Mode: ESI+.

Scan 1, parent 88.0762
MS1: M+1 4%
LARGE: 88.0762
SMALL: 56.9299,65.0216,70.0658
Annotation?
Ion C4H10NO+, likely [M+H]+ of C4H9NO; structure open. RT = 17.3 min Energy setting: 35.
Possible structures for C4H9NO [M+H]+ (probability): 0.21 Morpholine, C1COCCN1; 0.18 2-(1-Aziridinyl)ethanol, OCCN1CC1; 0.61 none of these
Annotated peaks: 70.0658 C4H8N+ (H2O lost); 88.0762 precursor

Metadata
Sample origin: Mus musculus
Instrument: Thermo Q Exactive Orbitrap
Sample metadata: material: fetal brain; time: embryonic day 10; health: normal pregnancy (euglycemic); treatment: 13C-glucose infusion of dam for 3 hours; genotype: wild type dam; chromatography: HILIC; SeQuant ZIC-HILIC (150 x 2.1mm,5um)
Title: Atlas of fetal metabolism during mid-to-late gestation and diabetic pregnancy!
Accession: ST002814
